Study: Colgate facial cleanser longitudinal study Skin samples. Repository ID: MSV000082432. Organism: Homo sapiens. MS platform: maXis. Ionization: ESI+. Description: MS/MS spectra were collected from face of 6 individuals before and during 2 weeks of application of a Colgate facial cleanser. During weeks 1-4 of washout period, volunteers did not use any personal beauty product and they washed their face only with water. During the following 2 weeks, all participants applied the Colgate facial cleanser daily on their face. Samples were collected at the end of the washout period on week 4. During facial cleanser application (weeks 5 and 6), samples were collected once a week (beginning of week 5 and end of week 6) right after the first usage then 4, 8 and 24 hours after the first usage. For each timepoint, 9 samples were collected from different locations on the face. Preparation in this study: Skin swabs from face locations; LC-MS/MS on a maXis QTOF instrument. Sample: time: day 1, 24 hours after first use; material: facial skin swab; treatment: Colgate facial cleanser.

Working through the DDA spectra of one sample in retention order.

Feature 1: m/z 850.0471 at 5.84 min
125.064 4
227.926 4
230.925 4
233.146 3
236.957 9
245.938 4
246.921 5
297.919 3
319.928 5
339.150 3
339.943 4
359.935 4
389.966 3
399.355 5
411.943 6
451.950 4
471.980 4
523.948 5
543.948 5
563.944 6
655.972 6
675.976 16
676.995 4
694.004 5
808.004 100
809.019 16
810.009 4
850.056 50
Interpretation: Unknown.

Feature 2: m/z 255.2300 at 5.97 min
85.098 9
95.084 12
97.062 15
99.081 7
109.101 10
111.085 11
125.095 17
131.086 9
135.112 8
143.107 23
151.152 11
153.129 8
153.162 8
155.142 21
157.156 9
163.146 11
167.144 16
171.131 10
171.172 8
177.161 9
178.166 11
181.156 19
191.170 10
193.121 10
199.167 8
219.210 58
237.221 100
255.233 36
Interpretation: Composition C16H31O2+; not identified further. Class: Lactones. (p = 0.92).
Peak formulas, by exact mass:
99.081: C6H11O+
109.101: C8H13+
125.095: C8H13O+
143.107: C8H15O2+
155.142: C10H19O+
167.144: C11H19O+ loss of C5H12O
219.210: C16H27+ loss of 2 H2O
237.221: C16H29O+ loss of H2O
255.233: C16H31O2+ precursor

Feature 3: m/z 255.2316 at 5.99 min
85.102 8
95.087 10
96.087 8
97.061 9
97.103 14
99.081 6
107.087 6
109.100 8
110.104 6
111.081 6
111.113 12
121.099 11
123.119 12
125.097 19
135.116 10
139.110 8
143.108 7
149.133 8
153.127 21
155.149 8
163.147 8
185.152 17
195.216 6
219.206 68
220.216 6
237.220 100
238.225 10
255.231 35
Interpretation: Composition C16H31O2+; not identified further. Class: Lactones. (p = 1.00).
Peak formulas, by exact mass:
85.102: C6H13+
95.087: C7H11+
99.081: C6H11O+
109.100: C8H13+
111.081: C7H11O+
125.097: C8H13O+
135.116: C10H15+
153.127: C10H17O+
237.220: C16H29O+ loss of H2O
255.231: C16H31O2+ precursor
Ranked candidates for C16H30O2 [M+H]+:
5-Dodecyldihydro-2(3H)-furanone, CCCCCCCCCCCCC1CCC(=O)O1, p=0.18
5-hexadecanolide, CCCCCCCCCCCC1CCCC(=O)O1, p=0.10
not listed, p=0.72

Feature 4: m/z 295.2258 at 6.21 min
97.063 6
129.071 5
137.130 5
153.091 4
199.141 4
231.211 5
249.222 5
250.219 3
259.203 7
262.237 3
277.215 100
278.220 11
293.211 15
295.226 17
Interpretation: Ion C18H31O3+, likely [M+H]+ of C18H30O3; structure open. (p = 0.90).
Peak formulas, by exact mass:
129.071: C10H9+
153.091: C9H13O2+
231.211: C17H27+ loss of CH2O2 + H2O
249.222: C17H29O+ loss of CH2O2
277.215: C18H29O2+ loss of H2O
295.226: C18H31O3+ precursor

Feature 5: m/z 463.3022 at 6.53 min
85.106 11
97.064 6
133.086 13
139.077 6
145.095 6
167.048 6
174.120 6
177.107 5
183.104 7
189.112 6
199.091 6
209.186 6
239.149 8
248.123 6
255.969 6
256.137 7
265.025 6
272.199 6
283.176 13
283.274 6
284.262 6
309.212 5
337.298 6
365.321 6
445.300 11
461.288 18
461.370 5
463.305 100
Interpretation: Unassigned.

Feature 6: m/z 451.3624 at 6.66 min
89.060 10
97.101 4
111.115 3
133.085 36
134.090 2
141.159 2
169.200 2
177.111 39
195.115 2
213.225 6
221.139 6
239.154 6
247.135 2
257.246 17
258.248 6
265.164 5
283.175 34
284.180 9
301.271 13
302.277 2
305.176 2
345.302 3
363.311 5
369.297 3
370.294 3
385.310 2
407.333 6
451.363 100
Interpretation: Composition C24H51O7+; not identified further. Class: Organooxygen compounds. (p = 1.00).
Peak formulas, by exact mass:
97.101: C7H13+
257.246: C16H33O2+
265.164: C12H25O6+
283.175: C12H27O7+
345.302: C20H41O4+
363.311: C20H43O5+ loss of C4H8O2
369.297: C22H41O4+ loss of C2H10O3
407.333: C22H47O6+ loss of C2H4O
451.363: C24H51O7+ precursor

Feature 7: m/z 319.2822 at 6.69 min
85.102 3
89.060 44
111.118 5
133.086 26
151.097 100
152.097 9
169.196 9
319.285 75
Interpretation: Composition C18H39O4+; not identified further. Class: Organooxygen compounds. May be an in-source fragment. (p = 0.99).
Peak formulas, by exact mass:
111.118: C8H15+
151.097: C6H15O4+
169.196: C12H25+
319.285: C18H39O4+ precursor

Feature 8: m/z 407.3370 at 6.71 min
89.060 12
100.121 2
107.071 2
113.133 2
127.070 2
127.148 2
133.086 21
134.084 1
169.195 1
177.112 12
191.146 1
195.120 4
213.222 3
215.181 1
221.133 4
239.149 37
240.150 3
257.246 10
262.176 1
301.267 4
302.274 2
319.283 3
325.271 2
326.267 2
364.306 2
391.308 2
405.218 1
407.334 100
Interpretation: Level 3: C22H46O6 | [M+H]+ | Laureth-5 or isomer | CCCCCCCCCCCCOCCOCCOCCOCCOCCO Branching and double-bond position are not determined by this spectrum. Belongs to Organic oxygen compounds > Organooxygen compounds.
Peak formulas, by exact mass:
113.133: C8H17+
127.148: C9H19+
169.195: C12H25+
239.149: C10H23O6+
407.334: C22H47O6+ precursor

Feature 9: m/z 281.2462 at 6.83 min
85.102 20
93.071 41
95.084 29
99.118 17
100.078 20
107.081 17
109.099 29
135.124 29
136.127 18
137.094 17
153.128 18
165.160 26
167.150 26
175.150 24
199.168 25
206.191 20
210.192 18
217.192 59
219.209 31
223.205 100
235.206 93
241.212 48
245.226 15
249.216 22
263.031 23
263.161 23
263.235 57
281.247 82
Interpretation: Composition C18H33O2+; not identified further. (p = 0.98).
Peak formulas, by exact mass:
85.102: C6H13+
93.071: C7H9+
95.084: C7H11+
153.128: C10H17O+
199.168: C12H23O2+ loss of C6H10
219.209: C16H27+ loss of C2H6O2
223.205: C15H27O+ loss of C3H6O
235.206: C16H27O+ loss of C2H6O
245.226: C18H29+ loss of 2 H2O
263.235: C18H31O+ loss of H2O
281.247: C18H33O2+ precursor

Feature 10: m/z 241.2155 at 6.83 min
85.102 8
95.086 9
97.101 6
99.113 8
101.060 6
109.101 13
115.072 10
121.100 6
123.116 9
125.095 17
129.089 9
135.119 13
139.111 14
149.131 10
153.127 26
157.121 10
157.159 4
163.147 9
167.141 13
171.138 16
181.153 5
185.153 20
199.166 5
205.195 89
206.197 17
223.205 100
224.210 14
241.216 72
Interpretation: Ion C15H29O2+, likely [M+H]+ of C15H28O2; structure open. (p = 0.93).
Peak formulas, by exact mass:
85.102: C6H13+
95.086: C7H11+
97.101: C7H13+
101.060: C5H9O2+
109.101: C8H13+
121.100: C9H13+
123.116: C9H15+
125.095: C8H13O+
139.111: C9H15O+
153.127: C10H17O+ loss of C5H12O
157.121: C9H17O2+ loss of C6H12
157.159: C10H21O+ loss of C5H8O
163.147: C12H19+ loss of C3H10O2
171.138: C10H19O2+ loss of C5H10
185.153: C11H21O2+ loss of C4H8
205.195: C15H25+ loss of 2 H2O
223.205: C15H27O+ loss of H2O
241.216: C15H29O2+ precursor

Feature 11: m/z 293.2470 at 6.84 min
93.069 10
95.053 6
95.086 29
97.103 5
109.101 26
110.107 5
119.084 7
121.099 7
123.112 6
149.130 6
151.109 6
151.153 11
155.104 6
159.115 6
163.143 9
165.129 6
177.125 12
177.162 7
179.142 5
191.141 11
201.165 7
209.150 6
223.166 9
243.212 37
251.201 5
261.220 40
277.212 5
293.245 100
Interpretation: Composition C19H33O2+; not identified further. Class: Fatty Acyls. (p = 1.00).
Peak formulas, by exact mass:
93.069: C7H9+
95.086: C7H11+
109.101: C8H13+
119.084: C9H11+
159.115: C12H15+
179.142: C12H19O+
243.212: C18H27+ loss of CH6O2
251.201: C16H27O2+ loss of C3H6
261.220: C18H29O+ loss of CH4O
293.245: C19H33O2+ precursor

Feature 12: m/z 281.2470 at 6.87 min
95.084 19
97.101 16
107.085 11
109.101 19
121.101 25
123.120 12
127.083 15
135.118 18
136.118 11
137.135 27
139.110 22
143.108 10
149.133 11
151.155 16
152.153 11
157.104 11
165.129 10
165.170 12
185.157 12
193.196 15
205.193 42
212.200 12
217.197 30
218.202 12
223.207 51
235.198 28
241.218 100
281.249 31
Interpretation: Composition C18H33O2+; not identified further. (p = 0.98).
Peak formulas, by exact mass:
95.084: C7H11+
97.101: C7H13+
107.085: C8H11+
109.101: C8H13+
121.101: C9H13+
135.118: C10H15+
139.110: C9H15O+
149.133: C11H17+
193.196: C14H25+ loss of C4H8O2
205.193: C15H25+ loss of C3H8O2
223.207: C15H27O+ loss of C3H6O
241.218: C15H29O2+ loss of C3H4
281.249: C18H33O2+ precursor
Ranked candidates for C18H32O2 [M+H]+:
prop-2-enyl pentadec-9-enoate, C=CCOC(=O)CCCCCCCC=CCCCCC, p=0.06
3,7-Dimethyl-2,6-octadienyl octanoate, CCCCCCCC(=O)OCC=C(C)CCC=C(C)C, p=0.04
not listed, p=0.90

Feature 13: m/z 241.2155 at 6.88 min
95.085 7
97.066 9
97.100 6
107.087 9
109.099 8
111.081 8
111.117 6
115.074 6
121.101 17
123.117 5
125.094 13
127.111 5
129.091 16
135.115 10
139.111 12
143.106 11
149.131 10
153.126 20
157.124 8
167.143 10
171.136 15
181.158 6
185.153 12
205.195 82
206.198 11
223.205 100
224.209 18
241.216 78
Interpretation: Ion C15H29O2+, likely [M+H]+ of C15H28O2; structure open. (p = 0.94).
Peak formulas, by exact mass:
95.085: C7H11+
97.066: C6H9O+
97.100: C7H13+
107.087: C8H11+
111.081: C7H11O+
111.117: C8H15+
115.074: C6H11O2+
121.101: C9H13+
123.117: C9H15+
127.111: C8H15O+
129.091: C7H13O2+
139.111: C9H15O+
143.106: C8H15O2+ loss of C7H14
167.143: C11H19O+ loss of C4H10O
171.136: C10H19O2+ loss of C5H10
181.158: C12H21O+ loss of C3H8O
185.153: C11H21O2+ loss of C4H8
205.195: C15H25+ loss of 2 H2O
223.205: C15H27O+ loss of H2O
241.216: C15H29O2+ precursor

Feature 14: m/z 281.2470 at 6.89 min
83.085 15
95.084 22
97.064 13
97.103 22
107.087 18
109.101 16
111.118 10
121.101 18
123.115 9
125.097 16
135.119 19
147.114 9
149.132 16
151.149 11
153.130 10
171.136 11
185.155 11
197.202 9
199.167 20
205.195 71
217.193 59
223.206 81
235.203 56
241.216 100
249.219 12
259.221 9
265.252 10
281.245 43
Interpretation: Composition C18H33O2+; not identified further. Class: Fatty Acyls. (p = 0.99).
Peak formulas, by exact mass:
83.085: C6H11+
95.084: C7H11+
97.064: C6H9O+
109.101: C8H13+
111.118: C8H15+
121.101: C9H13+
149.132: C11H17+
151.149: C11H19+
185.155: C11H21O2+ loss of C7H12
205.195: C15H25+ loss of C3H8O2
217.193: C16H25+ loss of C2H8O2
223.206: C15H27O+ loss of C3H6O
241.216: C15H29O2+ loss of C3H4
281.245: C18H33O2+ precursor

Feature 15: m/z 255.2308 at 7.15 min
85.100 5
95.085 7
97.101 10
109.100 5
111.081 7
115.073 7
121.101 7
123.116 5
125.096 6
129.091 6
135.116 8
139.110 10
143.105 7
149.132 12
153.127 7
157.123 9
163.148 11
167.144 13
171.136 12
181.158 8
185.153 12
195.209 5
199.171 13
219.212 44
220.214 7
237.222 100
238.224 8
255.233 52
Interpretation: Composition C16H31O2+; not identified further. (p = 1.00).
Peak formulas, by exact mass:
85.100: C6H13+
95.085: C7H11+
97.101: C7H13+
111.081: C7H11O+
121.101: C9H13+
123.116: C9H15+
125.096: C8H13O+
129.091: C7H13O2+
135.116: C10H15+
153.127: C10H17O+
157.123: C9H17O2+ loss of C7H14
167.144: C11H19O+ loss of C5H12O
171.136: C10H19O2+ loss of C6H12
181.158: C12H21O+ loss of C4H10O
185.153: C11H21O2+ loss of C5H10
195.209: C14H27+ loss of C2H4O2
219.212: C16H27+ loss of 2 H2O
237.222: C16H29O+ loss of H2O
255.233: C16H31O2+ precursor

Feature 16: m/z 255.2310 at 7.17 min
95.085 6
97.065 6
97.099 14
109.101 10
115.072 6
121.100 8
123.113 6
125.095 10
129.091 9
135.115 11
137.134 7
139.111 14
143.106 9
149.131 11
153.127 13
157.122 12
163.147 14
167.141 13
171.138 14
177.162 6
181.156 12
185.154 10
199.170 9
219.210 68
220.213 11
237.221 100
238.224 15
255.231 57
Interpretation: Composition C16H31O2+; not identified further. (p = 1.00).
Peak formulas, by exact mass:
95.085: C7H11+
97.065: C6H9O+
109.101: C8H13+
121.100: C9H13+
125.095: C8H13O+
129.091: C7H13O2+
137.134: C10H17+
139.111: C9H15O+
143.106: C8H15O2+
153.127: C10H17O+
157.122: C9H17O2+ loss of C7H14
171.138: C10H19O2+ loss of C6H12
185.154: C11H21O2+ loss of C5H10
199.170: C12H23O2+ loss of C4H8
219.210: C16H27+ loss of 2 H2O
237.221: C16H29O+ loss of H2O
255.231: C16H31O2+ precursor

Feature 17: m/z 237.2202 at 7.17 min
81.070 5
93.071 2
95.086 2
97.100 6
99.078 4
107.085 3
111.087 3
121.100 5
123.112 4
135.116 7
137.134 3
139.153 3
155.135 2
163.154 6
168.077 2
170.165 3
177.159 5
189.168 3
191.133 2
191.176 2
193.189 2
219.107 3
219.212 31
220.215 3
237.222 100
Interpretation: Composition C16H29O+; not identified further. May be an in-source fragment. (p = 1.00).
Peak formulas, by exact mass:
81.070: C6H9+
93.071: C7H9+
95.086: C7H11+
97.100: C7H13+
107.085: C8H11+
121.100: C9H13+
135.116: C10H15+
219.212: C16H27+ loss of H2O
237.222: C16H29O+ precursor

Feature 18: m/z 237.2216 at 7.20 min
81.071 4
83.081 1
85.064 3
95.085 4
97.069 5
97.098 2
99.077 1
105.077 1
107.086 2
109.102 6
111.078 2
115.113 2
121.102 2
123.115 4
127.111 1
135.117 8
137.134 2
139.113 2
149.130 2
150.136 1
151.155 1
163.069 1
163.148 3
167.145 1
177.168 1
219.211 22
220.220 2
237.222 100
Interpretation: Composition C16H29O+; not identified further. (p = 1.00).
Peak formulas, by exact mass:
81.071: C6H9+
85.064: C5H9O+
95.085: C7H11+
107.086: C8H11+
109.102: C8H13+
121.102: C9H13+
127.111: C8H15O+
135.117: C10H15+
139.113: C9H15O+ loss of C7H14
163.148: C12H19+ loss of C4H10O
219.211: C16H27+ loss of H2O
237.222: C16H29O+ precursor

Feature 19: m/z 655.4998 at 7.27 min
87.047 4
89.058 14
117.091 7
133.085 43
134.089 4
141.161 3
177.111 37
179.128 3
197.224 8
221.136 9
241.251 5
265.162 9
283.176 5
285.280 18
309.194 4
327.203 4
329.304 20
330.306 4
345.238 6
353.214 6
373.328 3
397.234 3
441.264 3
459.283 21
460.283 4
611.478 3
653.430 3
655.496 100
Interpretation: Ion C34H71O11+, likely [M+H]+ of C34H70O11; structure open. Class: Organooxygen compounds. (p = 0.94).
Peak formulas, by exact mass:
89.058: C4H9O2+
117.091: C6H13O2+
133.085: C6H13O3+
177.111: C8H17O4+
179.128: C8H19O4+
221.136: C10H21O5+
241.251: C16H33O+
265.162: C12H25O6+
283.176: C12H27O7+
285.280: C18H37O2+
327.203: C14H31O8+
329.304: C20H41O3+
353.214: C16H33O8+
373.328: C22H45O4+
459.283: C20H43O11+
655.496: C34H71O11+ precursor
Ranked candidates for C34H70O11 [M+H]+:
CCCCCCCCCCCCCCOCCOCCOCCOCCOCCOCCOCCOCCOCCOCCO, p=0.47
not listed, p=0.53

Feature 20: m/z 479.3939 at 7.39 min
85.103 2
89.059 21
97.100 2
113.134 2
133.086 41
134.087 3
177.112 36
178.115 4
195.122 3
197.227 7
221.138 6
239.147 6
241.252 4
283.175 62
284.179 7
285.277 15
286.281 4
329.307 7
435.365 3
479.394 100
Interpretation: Ion C26H55O7+, likely [M+H]+ of C26H54O7; structure open. Class: Organooxygen compounds. (p = 0.98).
Peak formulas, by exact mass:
195.122: C8H19O5+
197.227: C14H29+
239.147: C10H23O6+
241.252: C16H33O+
283.175: C12H27O7+
285.277: C18H37O2+
329.307: C20H41O3+
435.365: C24H51O6+ loss of C2H4O
479.394: C26H55O7+ precursor
Ranked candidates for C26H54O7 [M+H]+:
3,6,9,12,15,18-Hexaoxadotriacontan-1-ol, CCCCCCCCCCCCCCOCCOCCOCCOCCOCCOCCO, p=0.47
not listed, p=0.53

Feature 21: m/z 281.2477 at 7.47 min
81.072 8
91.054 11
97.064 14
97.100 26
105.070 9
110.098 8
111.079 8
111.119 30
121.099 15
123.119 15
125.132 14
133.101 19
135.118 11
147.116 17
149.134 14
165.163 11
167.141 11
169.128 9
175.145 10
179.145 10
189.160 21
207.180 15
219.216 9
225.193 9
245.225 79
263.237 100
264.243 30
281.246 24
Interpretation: Composition C18H33O2+; not identified further. (p = 1.00).
Peak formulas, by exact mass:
91.054: C7H7+
97.064: C6H9O+
105.070: C8H9+
111.079: C7H11O+
125.132: C9H17+
133.101: C10H13+
135.118: C10H15+
147.116: C11H15+
165.163: C12H21+
245.225: C18H29+ loss of 2 H2O
263.237: C18H31O+ loss of H2O
281.246: C18H33O2+ precursor

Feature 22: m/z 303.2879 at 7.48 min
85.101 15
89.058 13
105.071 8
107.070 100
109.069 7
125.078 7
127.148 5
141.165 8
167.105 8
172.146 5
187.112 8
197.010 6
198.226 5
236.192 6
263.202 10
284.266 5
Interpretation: Ion C18H39O3+, likely [M+H]+ of C18H38O3; structure open. (p = 0.92).
Peak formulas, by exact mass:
85.101: C6H13+
107.070: C4H11O3+
127.148: C9H19+
141.165: C10H21+
Ranked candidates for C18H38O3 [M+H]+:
2-(2-tetradecoxyethoxy)ethanol, CCCCCCCCCCCCCCOCCOCCO, p=0.52
not listed, p=0.48
